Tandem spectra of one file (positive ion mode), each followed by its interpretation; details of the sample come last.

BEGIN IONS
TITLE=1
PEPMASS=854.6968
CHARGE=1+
60.081 58 C3H10N+
71.074 34
86.097 303 C5H12N+
98.984 32
125.000 196 C2H6O4P+
184.073 999 C5H15NO4P+
185.077 59
END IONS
Lipid: PC O-42:3 (C50H96NO7P, [M+H]+). Retention time: 201 s.

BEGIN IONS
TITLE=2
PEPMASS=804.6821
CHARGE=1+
60.081 56 C3H10N+
71.074 33
86.097 306 C5H12N+
98.985 30
125.000 218 C2H6O4P+
184.073 999 C5H15NO4P+
185.077 73
END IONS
Level 3: PC O-38:0 | C46H94NO7P | [M+H]+. Retention time: 217 s.

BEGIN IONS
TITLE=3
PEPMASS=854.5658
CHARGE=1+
60.081 61 C3H10N+
71.074 48
86.097 362 C5H12N+
98.984 35
125.000 208
146.982 61 C2H5NaO4P+
184.073 999
185.077 56
671.500 38
END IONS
The ion is C48H82NNaO8P+. Class: Glycerophospholipids. Another ion of the same compound would help confirm this. Retention time: 231 s.

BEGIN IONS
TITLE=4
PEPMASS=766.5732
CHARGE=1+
55.055 33
57.071 38
60.081 60 C3H10N+
67.055 49 C5H7+
69.071 31
71.074 41
79.055 36
81.070 44 C6H9+
86.097 351 C5H12N+
91.055 47 C7H7+
93.070 32
95.086 35
98.984 46 H4O4P+
125.000 224 C2H6O4P+
184.073 999 C5H15NO4P+
185.077 46
625.519 60
627.532 44 C41H71O4+
END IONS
The ion is C44H81NO7P+. Class: Glycerophospholipids. Retention time: 239 s.

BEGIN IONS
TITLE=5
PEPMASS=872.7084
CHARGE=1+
67.055 50 C5H7+
71.074 45
81.070 51 C6H9+
86.097 330 C5H12N+
95.086 42 C7H11+
98.985 35
125.000 196 C2H6O4P+
146.982 42
184.073 999 C5H15NO4P+
185.077 65
END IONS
C50H99NO8P+; most likely C50H98NO8P as [M+H]+. No structure assigned. Retention time: 279 s.

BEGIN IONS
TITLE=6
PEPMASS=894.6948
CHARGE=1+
67.055 237 C5H7+
69.071 86 C5H9+
79.055 111 C6H7+
81.070 278 C6H9+
86.097 455 C5H12N+
91.054 75 C7H7+
93.070 107 C7H9+
95.086 200 C7H11+
109.101 88 C8H13+
121.101 67 C9H13+
125.000 224
146.982 172 C2H5NaO4P+
184.073 999
185.077 63
597.487 182
598.491 64
599.501 130 C37H68NaO4+
894.701 121 precursor
END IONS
The ion is C50H98NNaO8P+. Class: Glycerophospholipids. Another ion of the same compound would help confirm this. Retention time: 280 s.

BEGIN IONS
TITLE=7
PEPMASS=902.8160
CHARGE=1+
67.055 569 C5H7+
69.070 293 C5H9+
79.055 228 C6H7+
81.070 561 C6H9+
83.086 204 C6H11+
86.097 540 C5H12N+
93.070 204 C7H9+
95.086 490 C7H11+
109.101 190 C8H13+
121.101 136 C9H13+
125.000 199
146.982 226
184.073 999 C9H12O4+•
601.518 293 C39H69O4+
602.521 215
603.533 426 C39H71O4+
604.537 241
605.548 142 C39H73O4+
END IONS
Formula only (level 4): ion C57H108NO6+; adduct uncertain. Retention time: 295 s.

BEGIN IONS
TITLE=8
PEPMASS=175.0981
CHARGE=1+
82.053 244
86.097 164
88.022 290
93.045 284 C5H5N2+ (C4H6N2 lost)
95.061 319 C5H7N2+ (C4H4N2 lost)
122.071 188 C6H8N3+ (C3H3N lost)
132.081 165
133.076 163 C8H9N2+ (CH2N2 lost)
134.071 999 C7H8N3+ (C2H3N lost)
135.067 347 C6H7N4+ (C3H4 lost)
135.079 503 C7H9N3+•
136.048 747
136.075 347 C6H8N4+•
136.086 270 C7H10N3+ (C2HN lost)
148.087 211 C8H10N3+ (HCN lost)
149.082 183 C7H9N4+ (C2H2 lost)
173.080 203
175.098 907 precursor
END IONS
The ion is C9H11N4+. Retention time: 316 s.

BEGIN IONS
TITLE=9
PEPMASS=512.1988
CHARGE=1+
57.071 321 C4H9+
69.070 316 C5H9+
70.066 751 C4H8N+
72.081 472 C4H10N+
75.044 425 C3H7O2+
81.070 295 C6H9+
84.045 579 C4H6NO+
84.081 999 C5H10N+
86.097 603 C5H12N+
88.040 369 C3H6NO2+
95.086 312 C7H11+
110.071 308
126.055 610 C6H8NO2+
129.102 527
138.055 745 C7H8NO2+
144.066 636 C6H10NO3+
186.076 786 C8H12NO4+
204.086 838 C8H14NO5+
END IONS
The ion is C20H34NO14+. Class: Organooxygen compounds. Retention time: 351 s.

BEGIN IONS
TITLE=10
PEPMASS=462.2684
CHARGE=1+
55.055 168 C4H7+
67.055 212 C5H7+
70.066 223 C4H8N+
81.070 307 C6H9+
84.081 373 C5H10N+
86.097 268 C5H12N+
95.086 265 C7H11+
105.070 196 C8H9+
107.086 190 C8H11+
126.022 999 C2H8NO3S+
129.102 170
145.101 163 C11H13+
157.101 179 C12H13+
159.117 165 C12H15+
209.132 189 C16H17+
319.241 213 C24H31+
337.252 485 C24H33O+
462.267 827 precursor
END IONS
Ion formula probably C26H40NO4S+. Retention time: 353 s.

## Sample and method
Organism or sample type: Mus musculus
Acquired on: Q Exactive Plus
Treatment: vehicle
Intestine segment position: A
Time: 10 days of treatment
Health: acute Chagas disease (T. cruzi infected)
Material: large intestine tissue
Title: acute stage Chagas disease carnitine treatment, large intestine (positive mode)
